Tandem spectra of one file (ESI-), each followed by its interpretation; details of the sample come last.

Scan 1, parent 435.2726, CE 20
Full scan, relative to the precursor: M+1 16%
133.029 42 C8H5O2-
134.040 24
135.025 3
135.046 21 C8H7O2-
136.050 18
161.025 20 C9H5O3-
162.036 3
163.029 4
178.031 3
178.047 2
179.036 39 C9H7O4-
180.039 9
248.895 4
435.277 100 precursor
Annotation: Likely formula C25H40O6 ([M-H]-, ion C25H39O6-). (p = 0.93). Retention time: 0.7 min.
Ranked candidates for C25H40O6 [M-H]-: O=C(C=Cc1ccc(O)c(O)c1)OC(CCCCCCO)CCCCCCCCCO 0.21 | other 0.79

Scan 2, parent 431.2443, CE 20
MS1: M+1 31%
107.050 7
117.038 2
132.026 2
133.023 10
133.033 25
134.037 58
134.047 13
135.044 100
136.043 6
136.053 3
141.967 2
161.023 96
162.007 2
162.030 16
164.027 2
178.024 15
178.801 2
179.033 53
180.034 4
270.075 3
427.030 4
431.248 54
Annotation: Not annotated. Retention time: 0.8 min.

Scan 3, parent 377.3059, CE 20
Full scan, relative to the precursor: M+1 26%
109.030 3 C6H5O2-
151.115 2
153.128 19 C10H17O-
154.130 2
155.143 38 C10H19O-
156.143 5
171.140 12
177.165 4 C13H21-
181.159 2
195.174 64 C13H23O-
196.178 12
197.152 4
205.161 4 C14H21O-
217.120 2
221.154 19 C14H21O2-
222.159 3
223.171 46 C14H23O2-
224.172 8
281.285 2
359.294 9 C24H39O2- loss of H2O
360.295 3
377.305 100 precursor
Annotation: The ion is C24H41O3-. (p = 0.94). Retention time: 2.8 min.

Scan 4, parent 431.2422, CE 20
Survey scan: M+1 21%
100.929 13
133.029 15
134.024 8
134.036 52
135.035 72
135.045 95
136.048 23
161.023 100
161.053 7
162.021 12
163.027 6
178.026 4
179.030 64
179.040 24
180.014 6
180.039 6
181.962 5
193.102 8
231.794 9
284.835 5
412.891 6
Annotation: Unknown. Retention time: 0.9 min.

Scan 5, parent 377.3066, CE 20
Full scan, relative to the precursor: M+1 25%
109.029 3 C6H5O2-
119.052 2
147.045 3 C9H7O2-
153.126 13
154.133 2
155.144 29 C10H19O-
156.149 2
171.136 7
177.166 4
179.138 2
195.176 58 C13H23O-
196.176 9
197.152 2
205.161 3
221.154 17 C14H21O2-
222.154 2
223.171 42 C14H23O2-
224.173 6
281.284 5 C19H37O- loss of C5H4O2
359.295 7 C24H39O2- loss of H2O
360.297 3
377.305 100 precursor
Annotation: The ion is C24H41O3-. (p = 0.94). Retention time: 2.8 min.

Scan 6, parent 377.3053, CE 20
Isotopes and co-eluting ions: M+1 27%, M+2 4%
109.029 4 C6H5O2-
153.127 12 C10H17O-
154.132 1
155.143 27 C10H19O-
156.150 2
171.126 2
171.137 9
172.139 1
177.165 6 C13H21-
195.141 2
195.175 52 C13H23O-
196.178 10
197.155 3 C12H21O2-
205.158 4
221.153 14
222.157 3
223.169 43 C14H23O2-
224.171 8
281.285 3 C19H37O- loss of C5H4O2
359.296 8 C24H39O2- loss of H2O
360.298 4
377.305 100 precursor
Annotation: The ion is C24H41O3-. (p = 0.94). Retention time: 2.8 min.

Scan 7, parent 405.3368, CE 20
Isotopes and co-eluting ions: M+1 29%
109.029 3 C6H5O2-
153.128 7 C10H17O-
155.144 12 C10H19O-
171.140 2 C10H19O2-
181.161 6
183.176 10 C12H23O-
184.180 2
195.175 22 C13H23O-
196.178 4
199.172 4
205.193 2
221.154 6 C14H21O2-
223.169 14 C14H23O2-
223.206 22 C15H27O-
224.209 3
249.185 7 C16H25O2-
251.202 16 C16H27O2-
252.205 3
309.314 2 C21H41O- loss of C5H4O2
387.327 7 C26H43O2- loss of H2O
388.340 4
405.338 100 precursor
Annotation: Tentative composition C26H45O3-. (p = 0.80). Retention time: 3.2 min.

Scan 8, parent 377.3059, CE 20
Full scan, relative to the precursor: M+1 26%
109.029 4 C6H5O2-
151.113 2
153.127 13
155.144 26 C10H19O-
156.147 3
169.160 2
171.137 9
177.163 4 C13H21-
195.135 1
195.174 53 C13H23O-
196.178 8
197.152 3
205.158 3
221.154 14 C14H21O2-
222.156 2
223.170 35 C14H23O2-
224.175 6
281.285 4 C19H37O- loss of C5H4O2
282.288 2
359.295 8 C24H39O2- loss of H2O
360.299 1
377.306 100 precursor
Annotation: The ion is C24H41O3-. (p = 0.94). Retention time: 2.8 min.

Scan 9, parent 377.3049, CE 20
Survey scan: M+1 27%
109.030 4 C6H5O2-
141.122 1
148.050 1
153.128 12 C10H17O-
154.128 2
155.143 26 C10H19O-
156.147 3
171.139 6 C10H19O2-
177.161 6
181.157 1
195.174 58 C13H23O-
196.177 8
197.152 1
205.159 3 C14H21O-
221.153 16 C14H21O2-
222.157 2
223.169 39 C14H23O2-
224.172 5
281.283 4 C19H37O- loss of C5H4O2
359.296 7 C24H39O2- loss of H2O
360.302 2
377.305 100 precursor
Annotation: The ion is C24H41O3-. (p = 0.94). Retention time: 2.8 min.

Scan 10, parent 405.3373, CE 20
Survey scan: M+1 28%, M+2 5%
109.030 2 C6H5O2-
153.125 4
155.145 11 C10H19O-
171.138 3 C10H19O2-
177.166 3
181.161 5
183.173 13
195.175 18 C13H23O-
196.176 3
199.168 3
221.154 7 C14H21O2-
223.170 18 C14H23O2-
223.207 25 C15H27O-
224.174 3
224.210 3
245.155 2
249.187 6 C16H25O2-
251.200 15 C16H27O2-
252.204 4
310.315 2
387.326 6 C26H43O2- loss of H2O
405.337 100 precursor
Annotation: Tentative composition C26H45O3-. (p = 0.80). Retention time: 3.1 min.

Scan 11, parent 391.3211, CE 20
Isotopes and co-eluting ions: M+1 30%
153.132 6
155.145 10 C10H19O-
165.125 3
167.144 6 C11H19O-
169.160 19 C11H21O-
181.158 3 C12H21O-
185.149 5
191.178 3
195.175 26 C13H23O-
196.183 8
209.190 29 C14H25O-
221.154 9 C14H21O2-
221.174 3
223.170 14 C14H23O2-
235.173 6
237.184 18 C15H25O2-
238.197 3
295.298 3
345.321 4
363.327 7 C24H43O2- loss of CO
373.316 10
391.322 100 precursor
Annotation: The ion is C25H43O3-. (p = 0.93). Retention time: 3.0 min.

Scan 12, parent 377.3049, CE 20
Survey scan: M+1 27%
108.016 3
109.029 3 C6H5O2-
148.053 2
151.115 2
153.127 14
154.132 2
155.144 30 C10H19O-
171.120 3
171.138 10 C10H19O2-
172.142 2
177.166 5 C13H21-
195.174 59 C13H23O-
196.177 12
197.156 2
205.159 4 C14H21O-
221.153 20 C14H21O2-
223.169 41 C14H23O2-
224.170 9
281.286 5 C19H37O- loss of C5H4O2
359.293 11 C24H39O2- loss of H2O
360.299 3
377.306 100 precursor
Annotation: The ion is C24H41O3-. (p = 0.94). Retention time: 2.8 min.

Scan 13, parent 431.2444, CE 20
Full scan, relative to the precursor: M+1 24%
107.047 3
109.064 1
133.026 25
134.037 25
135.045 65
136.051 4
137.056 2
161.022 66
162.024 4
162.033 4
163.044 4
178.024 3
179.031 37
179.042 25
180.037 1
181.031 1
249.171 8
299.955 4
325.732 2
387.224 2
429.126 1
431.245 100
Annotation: Unknown. Retention time: 0.9 min.

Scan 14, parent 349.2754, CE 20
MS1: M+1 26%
109.032 3
119.048 5
125.101 9
149.122 4
152.117 4
155.144 11 C10H19O-
167.142 49
177.160 6
177.175 8
193.123 6 C12H17O2-
195.136 34
195.174 43 C13H23O-
196.147 5
196.181 8
197.816 5
223.168 91 C14H23O2-
224.171 6
253.266 4
322.276 3
331.261 63 C22H35O2- loss of H2O
332.258 11
349.272 100 precursor
Annotation: The ion is C22H37O3-. (p = 0.94). Retention time: 2.5 min.

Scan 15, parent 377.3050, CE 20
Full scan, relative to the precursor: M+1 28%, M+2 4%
109.025 6
153.128 10 C10H17O-
155.143 28 C10H19O-
156.146 2
171.137 9
177.164 5 C13H21-
195.137 2
195.175 53 C13H23O-
196.179 11
205.163 4
221.152 13
222.156 4
223.170 38 C14H23O2-
223.205 2 C15H27O-
224.161 3
224.172 7
224.278 2
281.280 7
282.293 2
359.295 10 C24H39O2- loss of H2O
360.299 2
377.306 100 precursor
Annotation: The ion is C24H41O3-. (p = 0.94). Retention time: 2.9 min.

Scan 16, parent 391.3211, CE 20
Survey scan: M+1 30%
153.126 6
155.143 10 C10H19O-
167.146 6
169.160 12 C11H21O-
171.137 5
172.137 4
185.155 5 C11H21O2-
195.174 20 C13H23O-
196.177 4
209.189 16 C14H25O-
209.243 4
210.198 3
221.154 14 C14H21O2-
222.161 4 C14H22O2-•
223.169 20 C14H23O2-
224.172 3
235.172 8
237.186 22 C15H25O2-
238.188 5
373.299 4
374.305 6
391.320 100 precursor
Annotation: The ion is C25H43O3-. (p = 0.93). Retention time: 3.0 min.

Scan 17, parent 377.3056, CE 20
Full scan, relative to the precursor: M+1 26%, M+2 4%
109.028 3
151.111 2
153.128 13 C10H17O-
154.134 2
155.144 29 C10H19O-
156.147 3
169.156 2
171.138 9 C10H19O2-
177.163 6 C13H21-
195.134 2
195.174 54 C13H23O-
196.178 10
197.156 2
205.159 3 C14H21O-
221.153 16 C14H21O2-
222.159 3
223.169 39 C14H23O2-
224.173 7
281.284 4 C19H37O- loss of C5H4O2
359.295 9 C24H39O2- loss of H2O
360.299 2
377.306 100 precursor
Annotation: The ion is C24H41O3-. (p = 0.94). Retention time: 2.8 min.

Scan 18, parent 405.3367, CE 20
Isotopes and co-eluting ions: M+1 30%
109.029 3 C6H5O2-
153.130 4
155.144 9 C10H19O-
171.137 2
181.159 5 C12H21O-
181.169 2
183.175 9 C12H23O-
184.178 2
195.175 21 C13H23O-
199.168 6
221.154 7 C14H21O2-
223.170 18 C14H23O2-
223.206 24 C15H27O-
224.173 2
224.209 6
249.185 8 C16H25O2-
251.200 20 C16H27O2-
252.208 3
309.312 3
387.324 6 C26H43O2- loss of H2O
388.330 3
405.336 100 precursor
Annotation: Tentative composition C26H45O3-. (p = 0.80). Retention time: 3.1 min.

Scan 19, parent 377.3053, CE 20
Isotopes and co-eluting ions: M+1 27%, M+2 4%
109.030 4 C6H5O2-
153.129 14 C10H17O-
154.130 2
155.143 31 C10H19O-
156.144 4
169.164 2
171.138 12 C10H19O2-
177.166 5 C13H21-
195.136 2
195.175 66 C13H23O-
196.179 9
197.155 3 C12H21O2-
197.178 1
205.161 2
221.155 20 C14H21O2-
222.151 4
223.169 47 C14H23O2-
224.174 9
281.284 4 C19H37O- loss of C5H4O2
359.294 9 C24H39O2- loss of H2O
360.300 3
377.306 100 precursor
Annotation: The ion is C24H41O3-. (p = 0.94). Retention time: 2.8 min.

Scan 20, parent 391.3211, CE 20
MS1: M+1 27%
109.030 3
153.126 11
155.144 13 C10H19O-
167.143 6 C11H19O-
169.159 16 C11H21O-
170.180 4
171.132 3
185.151 3
195.176 25 C13H23O-
196.181 5
205.161 3
209.190 35 C14H25O-
221.153 5 C14H21O2-
223.166 26
224.176 5
235.170 14 C15H23O2-
237.185 23 C15H25O2-
238.185 4
295.299 4 C20H39O- loss of C5H4O2
373.312 12 C25H41O2- loss of H2O
373.403 5
391.320 100 precursor
Annotation: The ion is C25H43O3-. (p = 0.93). Retention time: 3.0 min.

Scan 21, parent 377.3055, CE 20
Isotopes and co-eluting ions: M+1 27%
109.029 3 C6H5O2-
153.128 12 C10H17O-
155.144 24 C10H19O-
156.147 3
161.061 1
169.157 1
171.138 9 C10H19O2-
177.165 6 C13H21-
181.161 2
195.175 55 C13H23O-
196.178 9
197.155 3 C12H21O2-
205.159 2 C14H21O-
221.154 15 C14H21O2-
222.156 2
223.169 37 C14H23O2-
224.173 6
281.285 4 C19H37O- loss of C5H4O2
349.311 2
359.293 7 C24H39O2- loss of H2O
360.298 2
377.304 100 precursor
Annotation: The ion is C24H41O3-. (p = 0.94). Retention time: 2.8 min.

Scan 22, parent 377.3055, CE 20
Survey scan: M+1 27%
109.028 3
153.127 17 C10H17O-
154.133 2
155.143 28 C10H19O-
156.147 4
169.157 2
171.139 8 C10H19O2-
177.154 2
177.165 5 C13H21-
181.157 3
195.174 59 C13H23O-
196.177 9
197.153 2
205.158 5 C14H21O-
221.153 20 C14H21O2-
222.160 3
223.169 43 C14H23O2-
224.175 9
281.283 6 C19H37O- loss of C5H4O2
359.293 7 C24H39O2- loss of H2O
360.298 3
377.306 100 precursor
Annotation: The ion is C24H41O3-. (p = 0.94). Retention time: 2.8 min.

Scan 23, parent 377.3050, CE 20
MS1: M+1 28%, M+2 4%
109.031 3
151.113 2 C10H15O-
153.129 14 C10H17O-
155.143 23 C10H19O-
156.147 2
169.159 3 C11H21O-
171.139 9 C10H19O2-
177.163 4 C13H21-
181.160 2
189.100 1
195.138 2
195.175 52 C13H23O-
196.177 7
205.165 3
221.153 11
223.169 40 C14H23O2-
224.172 5
281.285 2
349.311 3 C23H41O2- loss of CO
359.293 9 C24H39O2- loss of H2O
360.303 2
377.306 100 precursor
Annotation: The ion is C24H41O3-. (p = 0.94). Retention time: 2.9 min.

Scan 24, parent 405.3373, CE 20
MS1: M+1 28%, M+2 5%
109.030 4 C6H5O2-
153.130 4
155.143 8 C10H19O-
156.142 2
177.162 3
181.158 5
183.176 11 C12H23O-
195.175 28 C13H23O-
196.182 3
199.173 2
221.153 8 C14H21O2-
223.171 20 C14H23O2-
223.205 19 C15H27O-
224.173 4
224.213 4
225.184 2 C14H25O2-
249.188 5
251.201 17 C16H27O2-
309.309 2
387.324 6 C26H43O2- loss of H2O
388.325 2
405.338 100 precursor
Annotation: Tentative composition C26H45O3-. (p = 0.80). Retention time: 3.1 min.

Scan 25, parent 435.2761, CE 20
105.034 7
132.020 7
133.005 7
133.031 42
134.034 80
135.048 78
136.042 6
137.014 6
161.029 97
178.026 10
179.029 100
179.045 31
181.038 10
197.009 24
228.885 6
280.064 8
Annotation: Unassigned. Retention time: 0.6 min.

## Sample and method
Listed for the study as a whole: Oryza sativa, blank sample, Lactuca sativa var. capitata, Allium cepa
Acquired on: Waters Xevo G2 Q-Tof
Sample: organism: Houttuynia cordata; tissue: shoot system
Dataset: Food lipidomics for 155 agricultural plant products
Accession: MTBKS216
